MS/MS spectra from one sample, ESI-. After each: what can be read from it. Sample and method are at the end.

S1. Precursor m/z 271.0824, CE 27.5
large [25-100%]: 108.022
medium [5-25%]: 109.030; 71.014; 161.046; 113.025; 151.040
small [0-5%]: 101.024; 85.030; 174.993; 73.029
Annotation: Level 2: Arbutin | C12H16O7 | [M-H]- | OCC1OC(Oc2ccc(O)cc2)C(O)C(O)C1O Isomers are not excluded. Compound class: Organooxygen compounds.

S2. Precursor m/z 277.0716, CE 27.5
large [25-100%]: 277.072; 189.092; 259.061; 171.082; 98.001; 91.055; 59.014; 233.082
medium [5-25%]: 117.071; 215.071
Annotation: C14H13O6-; most likely C14H14O6 as [M-H]-. No structure assigned.
Chance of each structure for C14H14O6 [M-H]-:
O=C1OC(=O)C2C(CC3CC4C(=O)OC(=O)C34)CCC12, p=0.07
O=C1CC(CC2CC3CC2C2C(=O)OC(=O)C32)C(=O)O1, p=0.05
O=C1CC2(CC3CC2C2C3C3C(=O)OC(O)C32)C(=O)O1, p=0.05
O=C1OC(=O)C2CC3C(CCC4C(=O)OC(=O)C43)CC12, p=0.04
none of these, p=0.79

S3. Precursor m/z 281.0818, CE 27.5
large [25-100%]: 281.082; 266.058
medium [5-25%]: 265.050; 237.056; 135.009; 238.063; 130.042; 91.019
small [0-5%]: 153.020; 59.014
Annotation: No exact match. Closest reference: Formononetin, COc1ccc(-c2coc3cc(O)ccc3c2=O)cc1 ([M-H]- 267.0663), shifted by +14.0157 (+CH2). Ion C17H13O4-, neutral C17H14O4. Likely change: one more CH2 (methylated form or homolog). Treat the relationship as a lead only.

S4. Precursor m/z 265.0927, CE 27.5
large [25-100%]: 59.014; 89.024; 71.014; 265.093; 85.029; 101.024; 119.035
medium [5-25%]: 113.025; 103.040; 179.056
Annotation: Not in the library, but it fragments like 2-methylidene-4-[(2R,3R,4S,5S,6R)-3,4,5-trihydroxy-6-(hydroxymethyl)oxan-2-yl]oxybutanoic acid (C=C(CCOC1OC(CO)C(O)C(O)C1O)C(=O)O) offset by -12.0000 = -C. Ion C10H17O8-, neutral C10H18O8.

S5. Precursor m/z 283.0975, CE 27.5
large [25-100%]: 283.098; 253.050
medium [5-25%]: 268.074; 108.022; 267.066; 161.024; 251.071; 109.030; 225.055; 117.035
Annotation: C17H15O4-; most likely C17H16O4 as [M-H]-. No structure assigned.

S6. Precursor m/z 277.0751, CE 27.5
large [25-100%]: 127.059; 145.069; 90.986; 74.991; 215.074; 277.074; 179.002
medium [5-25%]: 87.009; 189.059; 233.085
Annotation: C11H17O6S-; most likely C11H18O6S as [M-H]-. No structure assigned.

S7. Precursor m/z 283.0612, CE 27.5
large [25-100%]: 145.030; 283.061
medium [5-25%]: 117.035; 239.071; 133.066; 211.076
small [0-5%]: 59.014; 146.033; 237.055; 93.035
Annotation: C16H11O5-; most likely C16H12O5 as [M-H]-. No structure assigned.
Chance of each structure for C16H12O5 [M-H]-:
7,8-dihydroxy-3-[(4-hydroxyphenyl)methylidene]chromen-4-one, O=C1C(=Cc2ccc(O)cc2)COc2c1ccc(O)c2O, p=0.21
CC(=C1Oc2c(ccc(O)c2O)C1=O)c1ccc(O)cc1, p=0.06
none of these, p=0.73

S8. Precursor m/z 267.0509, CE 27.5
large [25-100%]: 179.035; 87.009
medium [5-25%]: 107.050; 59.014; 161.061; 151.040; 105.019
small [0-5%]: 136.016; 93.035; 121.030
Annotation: Ion formula C12H11O7-; adduct and structure open.

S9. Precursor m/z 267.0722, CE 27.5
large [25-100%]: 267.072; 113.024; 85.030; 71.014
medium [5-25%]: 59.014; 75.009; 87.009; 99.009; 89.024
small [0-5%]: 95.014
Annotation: C9H15O9-; most likely C9H16O9 as [M-H]-. No structure assigned.
Chance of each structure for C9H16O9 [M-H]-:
O=C(O)C1OC(OCC(O)CO)C(O)C(O)C1O (in silico), p=0.06
O=C(O)C1OC(C(O)C(O)CO)C(O)C(O)C1O, p=0.05
O=C(O)C1OC(OC(CO)CO)C(O)C(O)C1O (in silico), p=0.04
none of these, p=0.85

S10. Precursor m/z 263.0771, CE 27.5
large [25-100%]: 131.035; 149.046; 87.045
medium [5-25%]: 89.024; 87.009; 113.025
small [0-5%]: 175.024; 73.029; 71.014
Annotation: Ion formula C10H15O8-; adduct and structure open.

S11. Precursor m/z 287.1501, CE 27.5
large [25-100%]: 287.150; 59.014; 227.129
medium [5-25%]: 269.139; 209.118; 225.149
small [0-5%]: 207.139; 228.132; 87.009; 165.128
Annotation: Ion formula C14H23O6-; adduct and structure open.

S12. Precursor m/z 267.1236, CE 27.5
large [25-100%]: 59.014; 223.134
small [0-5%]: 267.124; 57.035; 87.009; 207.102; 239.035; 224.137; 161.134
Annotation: C14H19O5-; most likely C14H20O5 as [M-H]-. No structure assigned.

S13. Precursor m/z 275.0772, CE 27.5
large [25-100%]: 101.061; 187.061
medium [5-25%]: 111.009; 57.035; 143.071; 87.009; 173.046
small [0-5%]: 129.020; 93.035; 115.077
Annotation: C11H15O8-; most likely C11H16O8 as [M-H]-. No structure assigned.
Chance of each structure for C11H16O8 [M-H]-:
2-hydroxy-2-(2-oxo-2-pentanoyloxyethyl)butanedioic acid, CCCCC(=O)OC(=O)CC(O)(CC(=O)O)C(=O)O, p=0.09
CC(C)(C)C(=O)OC(=O)CC(O)(CC(=O)O)C(=O)O, p=0.08
CCCOC(=O)CC(O)(CC(=O)OC(C)=O)C(=O)O, p=0.06
CC(C)CC(=O)OC(=O)CC(O)(CC(=O)O)C(=O)O (in silico), p=0.04
none of these, p=0.73

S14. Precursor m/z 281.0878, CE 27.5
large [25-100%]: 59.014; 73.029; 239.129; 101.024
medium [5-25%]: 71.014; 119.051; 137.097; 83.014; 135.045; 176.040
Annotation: Ion formula C10H17O9-; adduct and structure open.
Chance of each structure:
OCC1OC(OC2OC(CO)C(O)C2O)C(O)C1O as [M-H]-, p=0.05
CCC(=O)OC1C(O)OC(CO)C(O)C1O as [M+HCOO]-, p=0.04
CC(=O)OCC1OC(O)C(O)C(O)C1O as [M+CH3COO]-, p=0.03
none of these, p=0.88

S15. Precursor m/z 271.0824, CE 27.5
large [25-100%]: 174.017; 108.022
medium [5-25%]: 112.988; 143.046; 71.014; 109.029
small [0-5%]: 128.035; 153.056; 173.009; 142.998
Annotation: Tentative composition C12H15O7-.

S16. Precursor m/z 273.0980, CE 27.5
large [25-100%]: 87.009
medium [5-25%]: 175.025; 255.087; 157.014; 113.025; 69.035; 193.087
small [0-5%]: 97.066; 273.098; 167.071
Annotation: C12H17O7-; most likely C12H18O7 as [M-H]-. No structure assigned.

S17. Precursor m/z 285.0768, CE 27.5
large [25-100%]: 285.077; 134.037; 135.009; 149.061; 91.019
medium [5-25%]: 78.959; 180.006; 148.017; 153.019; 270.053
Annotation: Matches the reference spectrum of Homobutein. Formula C16H14O5, ion [M-H]-, structure COc1cc(C=CC(=O)c2ccc(O)cc2O)ccc1O. No standard was run, so an isomer is possible. (Phenylpropanoids and polyketides > Linear 1,3-diarylpropanoids).

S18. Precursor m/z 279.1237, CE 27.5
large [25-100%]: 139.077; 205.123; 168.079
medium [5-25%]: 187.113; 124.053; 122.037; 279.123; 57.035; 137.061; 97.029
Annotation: C15H19O5-; most likely C15H20O5 as [M-H]-. No structure assigned.
Chance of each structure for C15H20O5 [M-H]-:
Phaseic acid, CC(C=CC1(O)C2(C)COC1(C)CC(=O)C2)=CC(=O)O, p=0.27
CC(C=CC12OCC1(O)CC(=O)CC2(C)C)=CC(=O)O, p=0.04
none of these, p=0.69

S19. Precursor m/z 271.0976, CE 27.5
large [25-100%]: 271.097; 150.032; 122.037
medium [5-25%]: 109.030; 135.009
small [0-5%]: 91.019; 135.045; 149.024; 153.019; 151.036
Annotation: C16H15O4-; most likely C16H16O4 as [M-H]-. No structure assigned. Likely class: Linear 1,3-diarylpropanoids.
Chance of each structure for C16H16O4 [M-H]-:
COc1ccc(CCC(=O)c2ccc(O)cc2O)cc1, p=0.50
none of these, p=0.50

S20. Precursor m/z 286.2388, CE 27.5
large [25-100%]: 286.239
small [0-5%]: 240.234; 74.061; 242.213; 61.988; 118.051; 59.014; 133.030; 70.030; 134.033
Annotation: Ion formula C16H32NO3-; adduct and structure open.

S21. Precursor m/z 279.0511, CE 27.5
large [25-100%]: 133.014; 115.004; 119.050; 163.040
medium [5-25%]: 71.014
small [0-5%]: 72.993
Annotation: Ion formula C13H11O7-; adduct and structure open. Likely class: Cinnamic acids and derivatives.

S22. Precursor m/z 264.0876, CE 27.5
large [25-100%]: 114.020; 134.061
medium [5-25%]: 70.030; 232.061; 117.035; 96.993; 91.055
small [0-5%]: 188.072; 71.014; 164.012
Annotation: C13H14NO5-; most likely C13H15NO5 as [M-H]-. No structure assigned. Likely class: Carboxylic acids and derivatives.
Chance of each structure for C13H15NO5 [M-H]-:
4-methoxy-4-oxo-2-[(2-phenylacetyl)amino]butanoic acid, COC(=O)CC(NC(=O)Cc1ccccc1)C(=O)O, p=0.26
COC(=O)C(CC(=O)O)NC(=O)Cc1ccccc1 (in silico), p=0.07
none of these, p=0.67

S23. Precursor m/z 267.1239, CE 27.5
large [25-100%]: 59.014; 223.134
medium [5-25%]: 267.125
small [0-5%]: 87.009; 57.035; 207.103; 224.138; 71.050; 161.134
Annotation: C14H19O5-; most likely C14H20O5 as [M-H]-. No structure assigned.

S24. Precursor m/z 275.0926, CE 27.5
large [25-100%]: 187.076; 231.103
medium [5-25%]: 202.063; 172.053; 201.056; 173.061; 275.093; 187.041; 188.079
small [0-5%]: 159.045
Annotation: C15H15O5-; most likely C15H16O5 as [M-H]-. No structure assigned.
Chance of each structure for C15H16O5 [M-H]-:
Ascochitine, CCC(C)c1occ2c(O)c(C(=O)O)c(=O)cc-2c1C, p=0.16
CC(O)CC=CC1=CC2=CC(=O)C(C)(O)C(=O)C2=CO1, p=0.13
none of these, p=0.71

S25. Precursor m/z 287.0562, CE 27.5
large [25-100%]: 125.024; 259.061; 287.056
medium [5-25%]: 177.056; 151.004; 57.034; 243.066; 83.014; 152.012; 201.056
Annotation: Dihydrokaempferol, C15H12O6, [M-H]-, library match (level 2). SMILES C1(c2ccc(O)cc2)Oc2cc(O)cc(O)c2C(=O)C1O The isomer Maesopsin (O=C1c2c(O)cc(O)cc2OC1(O)Cc1ccc(O)cc1) fits about as well.

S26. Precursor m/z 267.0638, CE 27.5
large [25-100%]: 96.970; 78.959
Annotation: C9H16O7P-; most likely C9H17O7P as [M-H]-. No structure assigned.

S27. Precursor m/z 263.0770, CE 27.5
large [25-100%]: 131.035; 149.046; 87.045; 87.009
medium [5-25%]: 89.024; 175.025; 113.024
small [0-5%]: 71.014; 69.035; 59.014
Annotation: Ion formula C10H15O8-; adduct and structure open.

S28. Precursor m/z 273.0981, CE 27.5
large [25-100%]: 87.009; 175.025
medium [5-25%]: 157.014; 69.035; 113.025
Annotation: C12H17O7-; most likely C12H18O7 as [M-H]-. No structure assigned.

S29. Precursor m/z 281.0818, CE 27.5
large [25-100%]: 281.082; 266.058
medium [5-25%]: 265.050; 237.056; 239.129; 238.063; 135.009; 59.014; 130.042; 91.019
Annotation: C17H13O4-; most likely C17H14O4 as [M-H]-. No structure assigned.

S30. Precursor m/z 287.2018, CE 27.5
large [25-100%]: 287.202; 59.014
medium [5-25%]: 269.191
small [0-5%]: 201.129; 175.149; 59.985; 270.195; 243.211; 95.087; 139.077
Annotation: Ion formula C19H27O2-; adduct and structure open.

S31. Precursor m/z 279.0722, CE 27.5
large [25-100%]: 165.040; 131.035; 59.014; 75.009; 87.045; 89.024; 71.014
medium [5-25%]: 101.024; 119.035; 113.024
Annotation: C10H15O9-; most likely C10H16O9 as [M-H]-. No structure assigned.

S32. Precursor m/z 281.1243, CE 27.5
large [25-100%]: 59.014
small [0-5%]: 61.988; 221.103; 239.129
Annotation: Ion formula C11H21O8-; adduct and structure open.

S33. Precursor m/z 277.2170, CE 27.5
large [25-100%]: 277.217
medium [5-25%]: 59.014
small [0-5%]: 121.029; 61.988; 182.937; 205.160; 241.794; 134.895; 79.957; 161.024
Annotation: Ion formula C18H29O2-; adduct and structure open. Likely class: Fatty Acyls.

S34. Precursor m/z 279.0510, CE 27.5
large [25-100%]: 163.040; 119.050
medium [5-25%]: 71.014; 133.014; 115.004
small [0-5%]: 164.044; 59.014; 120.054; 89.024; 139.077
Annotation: C13H11O7-; most likely C13H12O7 as [M-H]-. No structure assigned. Likely class: Cinnamic acids and derivatives.
Chance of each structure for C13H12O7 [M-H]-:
2-(p-coumaroyl)malic acid, O=C(O)CC(OC(=O)C=Cc1ccc(O)cc1)C(=O)O, p=0.45
none of these, p=0.55

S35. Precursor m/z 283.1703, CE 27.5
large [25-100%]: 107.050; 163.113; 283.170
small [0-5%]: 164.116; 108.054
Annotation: C19H23O2-; most likely C19H24O2 as [M-H]-. No structure assigned. Likely class: Benzene and substituted derivatives.
Chance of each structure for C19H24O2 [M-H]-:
Cc1ccc(O)c(Cc2cc(C)cc(C(C)(C)C)c2O)c1, p=0.39
3-butyl-2-[(2-hydroxy-5-methylphenyl)methyl]-4-methylphenol, CCCCc1c(C)ccc(O)c1Cc1cc(C)ccc1O, p=0.03
none of these, p=0.58

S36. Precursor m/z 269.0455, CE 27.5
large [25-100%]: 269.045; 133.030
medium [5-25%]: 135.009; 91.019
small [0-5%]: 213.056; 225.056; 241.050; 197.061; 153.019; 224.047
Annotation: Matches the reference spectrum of sulfuretin. Formula C15H10O5, ion [M-H]-, structure O=C1C(=Cc2ccc(O)c(O)c2)Oc2cc(O)ccc21. The isomer 7,3',4'-Trihydroxyflavone (O=c1cc(-c2ccc(O)c(O)c2)oc2cc(O)ccc12) fits about as well. (Aurone flavonoids).

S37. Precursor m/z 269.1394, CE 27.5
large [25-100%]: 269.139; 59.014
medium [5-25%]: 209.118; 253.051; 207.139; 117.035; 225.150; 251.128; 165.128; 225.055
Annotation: Ion formula C14H21O5-; adduct and structure open.

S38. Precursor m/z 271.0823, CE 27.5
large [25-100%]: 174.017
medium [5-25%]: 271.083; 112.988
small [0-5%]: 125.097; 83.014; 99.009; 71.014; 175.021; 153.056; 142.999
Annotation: C12H15O7-; most likely C12H16O7 as [M-H]-. No structure assigned.

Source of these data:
Study organism: Biancaea decapetala
Mass spectrometer: Q Exactive
Dataset: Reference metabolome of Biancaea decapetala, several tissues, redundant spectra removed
